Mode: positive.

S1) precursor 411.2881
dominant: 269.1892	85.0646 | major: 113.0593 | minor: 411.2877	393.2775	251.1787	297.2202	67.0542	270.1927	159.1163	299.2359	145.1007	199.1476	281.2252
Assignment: The ion is C27H39O3+. Retention 344 s.
Assigned peaks: 411.2877: C27H39O3+ precursor | 393.2775: C27H37O2+ loss of H2O | 299.2359: C21H31O+ | 297.2202: C21H29O+ | 281.2252: C21H29+ | 269.1892: C19H25O+ | 251.1787: C19H23+ | 199.1476: C15H19+ | 159.1163: C12H15+ | 145.1007: C11H13+ | 113.0593: C6H9O2+ | 85.0646: C5H9O+ | 67.0542: C5H7+

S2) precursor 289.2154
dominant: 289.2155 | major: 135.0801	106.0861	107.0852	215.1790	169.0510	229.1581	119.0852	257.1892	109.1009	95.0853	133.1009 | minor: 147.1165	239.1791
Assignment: The ion is C19H29O2+. Retention 346 s.
Assigned peaks: 289.2155: C19H29O2+ precursor | 257.1892: C18H25O+ loss of CH4O | 239.1791: C18H23+ loss of CH6O2 | 229.1581: C16H21O+ loss of C3H8O | 215.1790: C16H23+ loss of C3H6O2 | 147.1165: C11H15+ | 135.0801: C9H11O+ | 133.1009: C10H13+ | 119.0852: C9H11+ | 109.1009: C8H13+ | 107.0852: C8H11+ | 95.0853: C7H11+

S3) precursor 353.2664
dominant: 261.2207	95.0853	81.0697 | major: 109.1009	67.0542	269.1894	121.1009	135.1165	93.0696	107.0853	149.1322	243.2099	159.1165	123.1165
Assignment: Lipid MG 18:3 (C21H36O4, [M+H]+); chains and positions are not fixed. Retention 346 s.
Assigned peaks: 269.1894: C19H25O+ loss of C2H12O3 | 261.2207: C18H29O+ loss of C3H8O3 | 243.2099: C18H27+ | 159.1165: C12H15+ | 149.1322: C11H17+ | 135.1165: C10H15+ | 123.1165: C9H15+ | 109.1009: C8H13+ | 107.0853: C8H11+ | 95.0853: C7H11+ | 93.0696: C7H9+ | 81.0697: C6H9+ | 67.0542: C5H7+

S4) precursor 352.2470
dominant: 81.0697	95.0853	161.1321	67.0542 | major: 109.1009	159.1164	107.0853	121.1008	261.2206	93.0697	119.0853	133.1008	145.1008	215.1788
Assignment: The ion is C20H34NO4+. Retention 354 s.
Assigned peaks: 261.2206: C18H29O+ loss of C2H5NO3 | 215.1788: C16H23+ | 161.1321: C12H17+ | 159.1164: C12H15+ | 145.1008: C11H13+ | 133.1008: C10H13+ | 119.0853: C9H11+ | 109.1009: C8H13+ | 107.0853: C8H11+ | 95.0853: C7H11+ | 93.0697: C7H9+ | 81.0697: C6H9+ | 67.0542: C5H7+

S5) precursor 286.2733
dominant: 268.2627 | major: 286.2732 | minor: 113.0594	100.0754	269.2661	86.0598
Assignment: C17H36NO2+; most likely C17H35NO2 as [M+H]+. No structure assigned. Retention 345 s.
Assigned peaks: 286.2732: C17H36NO2+ precursor | 268.2627: C17H34NO+ loss of H2O | 113.0594: C6H9O2+ | 100.0754: C5H10NO+ | 86.0598: C4H8NO+

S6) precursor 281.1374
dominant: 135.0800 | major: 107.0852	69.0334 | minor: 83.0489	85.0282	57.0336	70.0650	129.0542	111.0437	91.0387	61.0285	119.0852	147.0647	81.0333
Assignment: Ion C15H21O5+; neutral C15H20O5, RDBE 6; structure open. Retention 346 s.
Assigned peaks: 147.0647: C6H11O4+ | 135.0800: C9H11O+ | 129.0542: C6H9O3+ | 119.0852: C9H11+ | 111.0437: C6H7O2+ | 107.0852: C8H11+ | 91.0387: C3H7O3+ | 85.0282: C4H5O2+ | 83.0489: C5H7O+ | 81.0333: C5H5O+ | 69.0334: C4H5O+ | 61.0285: C2H5O2+ | 57.0336: C3H5O+

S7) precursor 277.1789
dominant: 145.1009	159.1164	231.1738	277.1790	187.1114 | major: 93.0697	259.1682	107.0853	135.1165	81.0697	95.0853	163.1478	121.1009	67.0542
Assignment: The ion is C17H25O3+. Retention 356 s.
Assigned peaks: 277.1790: C17H25O3+ precursor | 259.1682: C17H23O2+ loss of H2O | 231.1738: C16H23O+ loss of CH2O2 | 187.1114: C13H15O+ loss of C4H10O2 | 163.1478: C12H19+ | 159.1164: C12H15+ | 145.1009: C11H13+ | 135.1165: C10H15+ | 107.0853: C8H11+ | 95.0853: C7H11+ | 93.0697: C7H9+ | 81.0697: C6H9+ | 67.0542: C5H7+

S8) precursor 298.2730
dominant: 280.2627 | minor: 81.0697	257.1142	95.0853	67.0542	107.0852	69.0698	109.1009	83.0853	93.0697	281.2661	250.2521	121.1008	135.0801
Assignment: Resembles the [M+H]+ spectrum of SPB 17:1;O2 (m/z 286.2741); the precursor differs by +C. So [M+H]+ of C18H35NO2. The link is tentative. Retention 350 s.
Assigned peaks: 280.2627: C18H34NO+ loss of H2O | 250.2521: C17H32N+ loss of CH4O2 | 109.1009: C8H13+ | 107.0852: C8H11+ | 95.0853: C7H11+ | 93.0697: C7H9+ | 83.0853: C6H11+ | 81.0697: C6H9+ | 69.0698: C5H9+ | 67.0542: C5H7+

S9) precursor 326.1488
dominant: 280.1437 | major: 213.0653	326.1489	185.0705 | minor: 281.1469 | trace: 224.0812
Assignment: C18H20N3O3+; most likely C18H19N3O3 as [M+H]+. No structure assigned. Retention 352 s.
Assigned peaks: 326.1489: C18H20N3O3+ precursor | 280.1437: C17H18N3O+ loss of CH2O2 | 213.0653: C12H9N2O2+ | 185.0705: C11H9N2O+
Structure candidates for C18H19N3O3 [M+H]+, most likely first: CCC(C)C(NC(=O)c1cc2c(cn1)[nH]c1ccccc12)C(=O)O, p=0.05 | CC(C)CC(NC(=O)c1nccc2c1[nH]c1ccccc12)C(=O)O (in silico), p=0.04 | CC(C)CC(NC(=O)c1cc2c(cn1)[nH]c1ccccc12)C(=O)O, p=0.03 | something else, p=0.88

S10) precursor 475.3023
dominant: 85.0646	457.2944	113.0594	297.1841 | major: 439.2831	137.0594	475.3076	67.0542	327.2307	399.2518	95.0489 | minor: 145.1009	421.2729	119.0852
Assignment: The ion is C28H43O6+. Retention 352 s.
Assigned peaks: 475.3076: C28H43O6+ precursor | 457.2944: C28H41O5+ loss of H2O | 439.2831: C28H39O4+ loss of 2 H2O | 421.2729: C28H37O3+ loss of 3 H2O | 399.2518: C25H35O4+ loss of C3H8O2 | 327.2307: C22H31O2+ | 297.1841: C20H25O2+ | 145.1009: C11H13+ | 137.0594: C8H9O2+ | 119.0852: C9H11+ | 113.0594: C6H9O2+ | 95.0489: C6H7O+ | 85.0646: C5H9O+ | 67.0542: C5H7+

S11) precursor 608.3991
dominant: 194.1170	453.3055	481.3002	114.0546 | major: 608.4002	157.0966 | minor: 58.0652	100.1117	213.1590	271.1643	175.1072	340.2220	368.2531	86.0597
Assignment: C31H54N5O7+; most likely C31H53N5O7 as [M+H]+. No structure assigned. Retention 347 s.
Assigned peaks: 608.4002: C31H54N5O7+ precursor | 481.3002: C24H41N4O6+ | 453.3055: C23H41N4O5+ | 368.2531: C19H34N3O4+ | 340.2220: C17H30N3O4+ | 271.1643: C13H23N2O4+ | 213.1590: C11H21N2O2+ | 194.1170: C11H16NO2+ | 175.1072: C7H15N2O3+ | 157.0966: C7H13N2O2+ | 114.0546: C5H8NO2+ | 100.1117: C6H14N+ | 86.0597: C4H8NO+ | 58.0652: C3H8N+
Structure candidates for C31H53N5O7 [M+H]+, most likely first: CCC(C)C1NC(=O)C2CCCN2C(=O)C(C(C)CC)OC(=O)CCNC(=O)C(C)N(C)C(=O)C(C(C)CC)N(C)C1=O, p=0.07 | CCC(C)C1N=C(O)C2CCCN2C(=O)C(CC(C)C)OC(=O)CCN=C(O)C(C)N(C)C(=O)C(C(C)CC)N(C)C1=O, p=0.06 | something else, p=0.87

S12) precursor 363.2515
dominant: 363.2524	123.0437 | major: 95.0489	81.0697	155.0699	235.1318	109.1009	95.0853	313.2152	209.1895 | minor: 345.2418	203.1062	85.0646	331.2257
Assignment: The ion is C22H35O4+. Retention 351 s.
Assigned peaks: 363.2524: C22H35O4+ precursor | 345.2418: C22H33O3+ loss of H2O | 331.2257: C21H31O3+ loss of CH4O | 313.2152: C21H29O2+ loss of CH6O2 | 235.1318: C14H19O3+ | 209.1895: C14H25O+ | 203.1062: C13H15O2+ | 155.0699: C8H11O3+ | 123.0437: C7H7O2+ | 109.1009: C8H13+ | 95.0853: C7H11+ | 95.0489: C6H7O+ | 85.0646: C5H9O+ | 81.0697: C6H9+

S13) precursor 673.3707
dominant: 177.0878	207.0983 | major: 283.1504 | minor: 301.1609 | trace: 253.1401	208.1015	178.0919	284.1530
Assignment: No annotation. Retention 348 s.

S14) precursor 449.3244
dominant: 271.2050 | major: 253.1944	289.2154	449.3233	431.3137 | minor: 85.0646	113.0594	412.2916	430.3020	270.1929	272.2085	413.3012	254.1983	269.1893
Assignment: C27H45O5+; most likely C27H44O5 as [M+H]+. No structure assigned. Retention 358 s.
Assigned peaks: 449.3233: C27H45O5+ precursor | 431.3137: C27H43O4+ loss of H2O | 289.2154: C19H29O2+ | 271.2050: C19H27O+ | 113.0594: C6H9O2+ | 85.0646: C5H9O+

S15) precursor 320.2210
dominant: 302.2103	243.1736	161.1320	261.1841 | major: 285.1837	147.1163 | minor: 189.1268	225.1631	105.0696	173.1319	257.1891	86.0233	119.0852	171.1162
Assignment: The ion is C19H30NO3+. Retention 343 s.
Assigned peaks: 302.2103: C19H28NO2+ loss of H2O | 285.1837: C19H25O2+ loss of H2O + NH3 | 261.1841: C17H25O2+ loss of C2H5NO | 257.1891: C18H25O+ loss of CH5NO2 | 243.1736: C17H23O+ loss of C2H7NO2 | 225.1631: C17H21+ loss of C2H9NO3 | 189.1268: C13H17O+ | 173.1319: C13H17+ | 171.1162: C13H15+ | 161.1320: C12H17+ | 147.1163: C11H15+ | 119.0852: C9H11+ | 105.0696: C8H9+ | 86.0233: C3H4NO2+

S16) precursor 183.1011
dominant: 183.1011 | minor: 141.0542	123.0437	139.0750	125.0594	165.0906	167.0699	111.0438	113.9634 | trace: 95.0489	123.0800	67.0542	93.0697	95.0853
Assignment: C10H15O3+; most likely C10H14O3 as [M+H]+. No structure assigned. Retention 351 s.
Assigned peaks: 183.1011: C10H15O3+ precursor | 167.0699: C9H11O3+ loss of CH4 | 165.0906: C10H13O2+ loss of H2O | 141.0542: C7H9O3+ loss of C3H6 | 139.0750: C8H11O2+ loss of C2H4O | 125.0594: C7H9O2+ loss of C3H6O | 123.0800: C8H11O+ loss of C2H4O2 | 123.0437: C7H7O2+ loss of C3H8O | 111.0438: C6H7O2+ loss of C4H8O | 95.0853: C7H11+ loss of C3H4O3 | 95.0489: C6H7O+ loss of C4H8O2 | 93.0697: C7H9+ loss of C3H6O3 | 67.0542: C5H7+

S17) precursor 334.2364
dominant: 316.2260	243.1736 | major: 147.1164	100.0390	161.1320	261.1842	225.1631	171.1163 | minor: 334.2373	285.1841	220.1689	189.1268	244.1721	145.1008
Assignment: The ion is C20H32NO3+. Retention 355 s.
Assigned peaks: 334.2373: C20H32NO3+ precursor | 316.2260: C20H30NO2+ loss of H2O | 285.1841: C19H25O2+ loss of CH7NO | 261.1842: C17H25O2+ loss of C3H7NO | 243.1736: C17H23O+ loss of C3H9NO2 | 225.1631: C17H21+ | 220.1689: C14H22NO+ | 189.1268: C13H17O+ | 171.1163: C13H15+ | 161.1320: C12H17+ | 147.1164: C11H15+ | 145.1008: C11H13+ | 100.0390: C4H6NO2+

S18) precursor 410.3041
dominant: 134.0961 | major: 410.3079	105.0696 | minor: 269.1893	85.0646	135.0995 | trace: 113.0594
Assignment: The ion is C27H40NO2+. Retention 360 s.
Assigned peaks: 410.3079: C27H40NO2+ precursor | 269.1893: C19H25O+ | 134.0961: C9H12N+ | 105.0696: C8H9+ | 85.0646: C5H9O+

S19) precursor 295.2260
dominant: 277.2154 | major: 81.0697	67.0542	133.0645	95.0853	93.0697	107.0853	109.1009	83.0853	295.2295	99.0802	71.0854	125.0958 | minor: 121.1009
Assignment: The ion is C18H31O3+. Retention 360 s.
Assigned peaks: 295.2295: C18H31O3+ precursor | 277.2154: C18H29O2+ loss of H2O | 133.0645: C9H9O+ | 125.0958: C8H13O+ | 109.1009: C8H13+ | 107.0853: C8H11+ | 99.0802: C6H11O+ | 95.0853: C7H11+ | 93.0697: C7H9+ | 83.0853: C6H11+ | 81.0697: C6H9+ | 71.0854: C5H11+ | 67.0542: C5H7+

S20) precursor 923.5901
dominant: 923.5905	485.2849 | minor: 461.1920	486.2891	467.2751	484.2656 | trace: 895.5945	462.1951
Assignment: No annotation. Retention 360 s.

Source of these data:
Species: Alternaria
MS platform: Q Exactive
Preparation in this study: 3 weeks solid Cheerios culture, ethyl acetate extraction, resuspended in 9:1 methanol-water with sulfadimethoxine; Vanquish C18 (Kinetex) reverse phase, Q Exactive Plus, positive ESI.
Extract: ethyl acetate
Method: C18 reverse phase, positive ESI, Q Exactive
Time: 3 weeks
Material: fungal culture extract
Study: Chemical and Genetic Fungal Diversity
Repository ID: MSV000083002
